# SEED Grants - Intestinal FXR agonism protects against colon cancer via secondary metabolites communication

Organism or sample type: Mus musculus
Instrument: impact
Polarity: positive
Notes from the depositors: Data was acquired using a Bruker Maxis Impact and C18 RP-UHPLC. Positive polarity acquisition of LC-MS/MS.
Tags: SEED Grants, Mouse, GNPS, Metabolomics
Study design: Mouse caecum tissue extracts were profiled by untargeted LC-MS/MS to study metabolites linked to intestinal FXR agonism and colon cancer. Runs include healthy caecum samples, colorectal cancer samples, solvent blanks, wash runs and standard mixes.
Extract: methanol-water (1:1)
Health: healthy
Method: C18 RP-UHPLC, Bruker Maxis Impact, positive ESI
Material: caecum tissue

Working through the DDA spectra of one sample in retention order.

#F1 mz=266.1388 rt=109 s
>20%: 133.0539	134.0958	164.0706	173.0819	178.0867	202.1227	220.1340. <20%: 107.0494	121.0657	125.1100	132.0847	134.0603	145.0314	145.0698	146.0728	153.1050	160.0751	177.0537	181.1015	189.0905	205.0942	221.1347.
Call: Ion formula C14H20NO4+; adduct and structure open. Confidence 0.92.
Peaks:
  107.0494 = C7H7O+
  121.0657 = C8H9O+
  134.0603 = C8H8NO+
  134.0958 = C9H12N+
  160.0751 = C10H10NO+
  164.0706 = C9H10NO2+
  173.0819 = C8H13O4+
  178.0867 = C10H12NO2+
  189.0905 = C12H13O2+
  202.1227 = C13H16NO+
  220.1340 = C13H18NO2+

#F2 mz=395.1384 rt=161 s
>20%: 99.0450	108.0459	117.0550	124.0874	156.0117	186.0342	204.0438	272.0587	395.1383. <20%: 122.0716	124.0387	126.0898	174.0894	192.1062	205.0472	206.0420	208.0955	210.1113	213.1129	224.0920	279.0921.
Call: Likely formula C17H22N4O5S ([M+H]+, ion C17H23N4O5S+). Class: Benzene and substituted derivatives. Confidence 0.94.
Structure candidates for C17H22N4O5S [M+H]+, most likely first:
  Cc1cc(C)nc(NS(=O)(=O)c2ccc(NC3CC(O)C(CO)O3)cc2)n1 (in silico): 17%
  other: 83%
Peaks:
  99.0450 = C5H7O2+
  117.0550 = C5H9O3+
  122.0716 = C6H8N3+
  124.0387 = C6H6NO2+
  124.0874 = C6H10N3+
  156.0117 = C6H6NO2S+
  192.1062 = C8H18NO2S+
  204.0438 = C6H10N3O3S+
  224.0920 = C11H14NO4+
  272.0587 = C11H14NO5S+
  279.0921 = C12H15N4O2S+
  395.1383 = precursor

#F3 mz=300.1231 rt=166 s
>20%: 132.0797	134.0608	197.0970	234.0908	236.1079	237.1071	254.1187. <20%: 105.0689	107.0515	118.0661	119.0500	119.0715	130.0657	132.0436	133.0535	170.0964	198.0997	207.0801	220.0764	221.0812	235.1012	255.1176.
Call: Likely formula C17H17NO4 ([M+H]+, ion C17H18NO4+). Confidence 0.97.
Peaks:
  118.0661 = C8H8N+
  119.0500 = C8H7O+
  119.0715 = C5H11O3+
  130.0657 = C9H8N+
  134.0608 = C8H8NO+
  170.0964 = C12H12N+
  197.0970 = C14H13O+
  207.0801 = C15H11O+
  220.0764 = C15H10NO+
  221.0812 = C12H13O4+
  234.0908 = C16H12NO+
  236.1079 = C16H14NO+
  254.1187 = C16H16NO2+

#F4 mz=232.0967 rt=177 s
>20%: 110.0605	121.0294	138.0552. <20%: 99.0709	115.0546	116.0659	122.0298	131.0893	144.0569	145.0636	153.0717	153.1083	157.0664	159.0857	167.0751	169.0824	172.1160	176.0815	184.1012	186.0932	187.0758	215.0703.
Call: Likely formula C13H13NO3 ([M+H]+, ion C13H14NO3+). Confidence 0.92.
Structure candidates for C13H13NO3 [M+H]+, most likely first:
  O=C1NCCC=C1CC(=O)c1ccc(O)cc1: 33%
  O=C1OC(c2ccc(O)cc2)C2=C1NCCC2: 3%
  other: 64%
Peaks:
  110.0605 = C6H8NO+
  115.0546 = C9H7+
  121.0294 = C7H5O2+
  138.0552 = C7H8NO2+
  144.0569 = C10H8O+•
  187.0758 = C12H11O2+
  215.0703 = C13H11O3+

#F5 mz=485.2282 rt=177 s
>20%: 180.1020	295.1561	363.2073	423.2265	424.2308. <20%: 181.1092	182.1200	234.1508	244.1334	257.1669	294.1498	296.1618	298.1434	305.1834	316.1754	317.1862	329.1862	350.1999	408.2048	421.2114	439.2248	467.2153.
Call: Unassigned.

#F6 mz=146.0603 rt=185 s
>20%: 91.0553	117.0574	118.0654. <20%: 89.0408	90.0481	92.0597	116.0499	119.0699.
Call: Ion formula C9H8NO+; adduct and structure open. Confidence 1.00.
Peaks:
  91.0553 = C7H7+
  116.0499 = C8H6N+
  117.0574 = C8H7N+•
  118.0654 = C8H8N+

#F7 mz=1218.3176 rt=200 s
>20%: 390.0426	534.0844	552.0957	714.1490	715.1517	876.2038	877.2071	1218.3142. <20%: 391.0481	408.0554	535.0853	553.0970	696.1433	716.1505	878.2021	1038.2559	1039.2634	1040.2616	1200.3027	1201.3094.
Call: Unknown.

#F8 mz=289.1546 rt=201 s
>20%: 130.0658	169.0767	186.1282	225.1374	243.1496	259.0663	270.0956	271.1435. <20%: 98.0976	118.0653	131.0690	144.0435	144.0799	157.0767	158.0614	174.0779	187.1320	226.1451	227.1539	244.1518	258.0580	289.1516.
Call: Likely formula C16H20N2O3 ([M+H]+, ion C16H21N2O3+). Confidence 0.92.
Peaks:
  98.0976 = C6H12N+
  118.0653 = C8H8N+
  130.0658 = C9H8N+
  157.0767 = C10H9N2+
  169.0767 = C11H9N2+
  186.1282 = C13H16N+
  225.1374 = C12H19NO3+•
  227.1539 = C15H19N2+
  243.1496 = C15H19N2O+
  271.1435 = C16H19N2O2+

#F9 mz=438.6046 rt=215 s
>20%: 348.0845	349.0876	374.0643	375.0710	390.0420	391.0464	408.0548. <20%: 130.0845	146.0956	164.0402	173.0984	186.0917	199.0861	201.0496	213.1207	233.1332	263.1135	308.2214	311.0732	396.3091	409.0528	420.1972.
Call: Unassigned.

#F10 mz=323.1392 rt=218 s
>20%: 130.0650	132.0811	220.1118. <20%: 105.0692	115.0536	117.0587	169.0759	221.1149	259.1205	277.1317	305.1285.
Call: Likely formula C19H18N2O3 ([M+H]+, ion C19H19N2O3+). Class: Carboxylic acids and derivatives. Confidence 0.94.
Structure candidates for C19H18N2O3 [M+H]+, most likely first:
  O=C(CNC(Cc1ccccc1)C(=O)O)c1c[nH]c2ccccc12 (in silico): 16%
  other: 84%
Peaks:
  105.0692 = C8H9+
  115.0536 = C9H7+
  130.0650 = C9H8N+
  132.0811 = C9H10N+
  169.0759 = C11H9N2+
  220.1118 = C16H14N+
  259.1205 = C15H17NO3+•
  305.1285 = C19H17N2O2+

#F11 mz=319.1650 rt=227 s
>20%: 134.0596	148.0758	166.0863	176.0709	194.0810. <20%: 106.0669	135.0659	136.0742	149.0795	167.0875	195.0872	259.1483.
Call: Likely formula C17H22N2O4 ([M+H]+, ion C17H23N2O4+). Confidence 0.86.
Peaks:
  134.0596 = C8H8NO+
  148.0758 = C9H10NO+
  166.0863 = C9H12NO2+
  176.0709 = C10H10NO2+
  194.0810 = C10H12NO3+

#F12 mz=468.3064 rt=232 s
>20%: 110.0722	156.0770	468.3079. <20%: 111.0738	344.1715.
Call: Likely formula C24H41N3O6 ([M+H]+, ion C24H42N3O6+). Class: Carboxylic acids and derivatives. Confidence 0.92.
Peaks:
  110.0722 = C5H8N3+
  156.0770 = C6H10N3O2+
  468.3079 = precursor

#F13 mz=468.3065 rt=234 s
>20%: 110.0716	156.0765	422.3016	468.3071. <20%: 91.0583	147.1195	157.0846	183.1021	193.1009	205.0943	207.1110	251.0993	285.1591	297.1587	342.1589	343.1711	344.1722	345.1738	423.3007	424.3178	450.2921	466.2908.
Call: Ion formula C24H42N3O6+; adduct and structure open. Class: Carboxylic acids and derivatives. Confidence 0.90.
Structure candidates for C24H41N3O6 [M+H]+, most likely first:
  CCCCCCCCC1OOC(CCCCCCCC(=O)NC(Cc2cnc[nH]2)C(=O)O)O1 (in silico): 11%
  other: 89%
Peaks:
  110.0716 = C5H8N3+
  156.0765 = C6H10N3O2+
  183.1021 = C10H15O3+
  193.1009 = C15H13+
  422.3016 = C23H40N3O4+
  424.3178 = C23H42N3O4+
  468.3071 = precursor

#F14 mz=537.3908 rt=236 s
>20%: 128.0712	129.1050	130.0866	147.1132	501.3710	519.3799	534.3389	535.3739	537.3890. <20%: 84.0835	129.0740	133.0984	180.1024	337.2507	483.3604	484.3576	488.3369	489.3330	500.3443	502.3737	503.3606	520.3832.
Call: Ion formula C30H53N2O6+; adduct and structure open. Class: Steroids and steroid derivatives. Confidence 0.98.
Peaks:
  128.0712 = C6H10NO2+
  130.0866 = C6H12NO2+
  133.0984 = C5H13N2O2+
  147.1132 = C6H15N2O2+
  180.1024 = C10H14NO2+
  337.2507 = C19H33N2O3+
  483.3604 = C30H47N2O3+
  488.3369 = C29H46NO5+
  489.3330 = C28H45N2O5+
  501.3710 = C30H49N2O4+
  519.3799 = C30H51N2O5+
  537.3890 = precursor

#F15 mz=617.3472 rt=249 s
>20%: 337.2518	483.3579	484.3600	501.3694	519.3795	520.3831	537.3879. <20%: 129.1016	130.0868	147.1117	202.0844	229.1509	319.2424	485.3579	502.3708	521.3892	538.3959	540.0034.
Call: Likely formula C30H52N2O9S ([M+H]+, ion C30H53N2O9S+). Class: Steroids and steroid derivatives. Confidence 0.98.
Structure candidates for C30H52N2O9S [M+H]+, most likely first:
  CC(CCC(=O)NC(CCCCN)C(=O)O)C1CCC2C3C(O)CC4CC(OS(=O)(=O)O)CCC4(C)C3CC(O)C12C (in silico): 11%
  other: 89%
Peaks:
  129.1016 = C6H13N2O+
  130.0868 = C6H12NO2+
  483.3579 = C27H49NO6+•
  485.3579 = C26H49N2O6+
  519.3795 = C30H51N2O5+

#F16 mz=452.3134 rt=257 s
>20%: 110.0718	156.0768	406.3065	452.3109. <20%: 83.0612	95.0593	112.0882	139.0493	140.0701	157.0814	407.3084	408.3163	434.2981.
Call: Likely formula C24H41N3O5 ([M+H]+, ion C24H42N3O5+). Class: Carboxylic acids and derivatives. Confidence 0.94.
Structure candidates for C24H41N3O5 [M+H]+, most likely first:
  O=C(O)CCCCCCCCCCCCCCCCC(=O)NC(Cc1cnc[nH]1)C(=O)O (in silico): 12%
  O=C(CCCCCCCC1OC1CCCCCCCCO)NC(Cc1cnc[nH]1)C(=O)O (in silico): 4%
  other: 84%
Peaks:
  83.0612 = C4H7N2+
  110.0718 = C5H8N3+
  140.0701 = C7H10NO2+
  156.0768 = C6H10N3O2+
  406.3065 = C23H40N3O3+
  452.3109 = precursor

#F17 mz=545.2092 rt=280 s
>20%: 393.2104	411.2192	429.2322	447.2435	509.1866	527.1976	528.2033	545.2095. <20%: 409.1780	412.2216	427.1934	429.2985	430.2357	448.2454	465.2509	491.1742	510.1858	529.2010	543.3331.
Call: Not annotated.

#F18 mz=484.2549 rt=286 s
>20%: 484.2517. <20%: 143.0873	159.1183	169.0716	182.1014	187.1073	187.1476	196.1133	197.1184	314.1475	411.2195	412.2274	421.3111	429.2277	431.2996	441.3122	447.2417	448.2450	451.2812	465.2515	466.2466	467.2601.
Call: No confident match or formula.

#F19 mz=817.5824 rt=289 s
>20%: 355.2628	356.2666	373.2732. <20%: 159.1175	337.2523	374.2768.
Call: Ion formula C48H81O10+; adduct and structure open. Class: Steroids and steroid derivatives. Confidence 1.00.
Structure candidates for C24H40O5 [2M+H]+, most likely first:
  cholic acid, CC(CCC(=O)O)C1CCC2C3C(O)CC4CC(O)CCC4(C)C3CC(O)C12C: 30%
  other: 70%
Peaks:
  159.1175 = C12H15+
  337.2523 = C24H33O+
  355.2628 = C24H35O2+
  373.2732 = C24H37O3+

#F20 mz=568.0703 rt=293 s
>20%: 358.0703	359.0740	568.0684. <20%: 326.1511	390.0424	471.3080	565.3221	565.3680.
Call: Unassigned.

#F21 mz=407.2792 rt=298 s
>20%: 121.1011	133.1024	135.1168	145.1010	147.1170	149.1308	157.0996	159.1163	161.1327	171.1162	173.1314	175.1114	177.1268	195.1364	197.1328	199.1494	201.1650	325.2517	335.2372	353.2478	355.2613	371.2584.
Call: Ion formula C24H39O5+; adduct and structure open. Class: Steroids and steroid derivatives. Confidence 1.00.
Peaks:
  121.1011 = C9H13+
  135.1168 = C10H15+
  145.1010 = C11H13+
  147.1170 = C11H15+
  159.1163 = C12H15+
  161.1327 = C12H17+
  171.1162 = C13H15+
  175.1114 = C12H15O+
  177.1268 = C12H17O+
  197.1328 = C15H17+
  199.1494 = C15H19+
  201.1650 = C15H21+
  325.2517 = C23H33O+
  335.2372 = C24H31O+
  353.2478 = C24H33O2+
  371.2584 = C24H35O3+

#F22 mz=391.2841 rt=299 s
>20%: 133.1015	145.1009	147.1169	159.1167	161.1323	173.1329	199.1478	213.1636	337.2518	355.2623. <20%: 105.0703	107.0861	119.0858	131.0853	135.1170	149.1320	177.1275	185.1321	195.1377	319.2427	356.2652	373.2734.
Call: Ion formula C24H39O4+; adduct and structure open. Class: Steroids and steroid derivatives. Confidence 1.00.
Peaks:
  105.0703 = C8H9+
  107.0861 = C8H11+
  119.0858 = C9H11+
  131.0853 = C10H11+
  133.1015 = C10H13+
  135.1170 = C10H15+
  145.1009 = C11H13+
  147.1169 = C11H15+
  149.1320 = C11H17+
  159.1167 = C12H15+
  161.1323 = C12H17+
  173.1329 = C13H17+
  177.1275 = C12H17O+
  185.1321 = C14H17+
  195.1377 = C12H19O2+
  199.1478 = C15H19+
  213.1636 = C16H21+
  319.2427 = C24H31+
  337.2518 = C24H33O+
  355.2623 = C24H35O2+
  373.2734 = C24H37O3+

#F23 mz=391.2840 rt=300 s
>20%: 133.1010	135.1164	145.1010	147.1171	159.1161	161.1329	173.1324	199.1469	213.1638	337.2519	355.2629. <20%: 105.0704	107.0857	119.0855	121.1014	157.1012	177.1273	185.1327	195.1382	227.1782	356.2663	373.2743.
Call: Ion formula C24H39O4+; adduct and structure open. Class: Steroids and steroid derivatives. Confidence 1.00.
Peaks:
  105.0704 = C8H9+
  107.0857 = C8H11+
  119.0855 = C9H11+
  121.1014 = C9H13+
  133.1010 = C10H13+
  135.1164 = C10H15+
  145.1010 = C11H13+
  147.1171 = C11H15+
  157.1012 = C12H13+
  161.1329 = C12H17+
  173.1324 = C13H17+
  177.1273 = C12H17O+
  185.1327 = C14H17+
  195.1382 = C12H19O2+
  213.1638 = C16H21+
  337.2519 = C24H33O+
  355.2629 = C24H35O2+
  373.2743 = C24H37O3+

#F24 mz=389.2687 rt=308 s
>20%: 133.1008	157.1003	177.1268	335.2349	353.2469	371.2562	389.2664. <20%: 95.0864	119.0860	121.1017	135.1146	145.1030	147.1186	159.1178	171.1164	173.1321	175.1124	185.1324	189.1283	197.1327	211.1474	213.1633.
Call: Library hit: CC(CCC(=O)O)C1CCC2C3CC(=O)C4CC(=O)CCC4(C)C3CCC12C; C24H36O4; [M+H]+.
Peaks:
  95.0864 = C7H11+
  119.0860 = C9H11+
  121.1017 = C9H13+
  133.1008 = C10H13+
  159.1178 = C12H15+
  171.1164 = C13H15+
  173.1321 = C13H17+
  175.1124 = C12H15O+
  177.1268 = C12H17O+
  185.1324 = C14H17+
  189.1283 = C13H17O+
  197.1327 = C15H17+
  213.1633 = C16H21+
  353.2469 = C24H33O2+
  389.2664 = precursor

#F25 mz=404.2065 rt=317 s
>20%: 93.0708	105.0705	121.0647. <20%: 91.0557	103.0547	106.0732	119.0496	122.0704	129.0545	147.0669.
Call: Likely formula C22H26O6 ([M+NH4]+, ion C22H30NO6+). Confidence 0.93.
Structure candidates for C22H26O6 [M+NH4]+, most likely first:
  Cc1ccc(C2OC3COC(c4ccc(C)cc4)OC3C(C(O)CO)O2)cc1: 47%
  Cc1ccc(C2OCC(C(O)C(O)C3COC(c4ccc(C)cc4)O3)O2)cc1: 9%
  Cc1ccccc1C1OC2COC(c3ccccc3C)OC2C(C(O)CO)O1: 4%
  Cc1ccc(C2OCC(C3OC(c4ccc(C)cc4)OC3C(O)CO)O2)cc1: 3%
  other: 37%
Peaks:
  93.0708 = C7H9+
  103.0547 = C8H7+
  105.0705 = C8H9+
  119.0496 = C8H7O+
  121.0647 = C8H9O+
  129.0545 = C6H9O3+
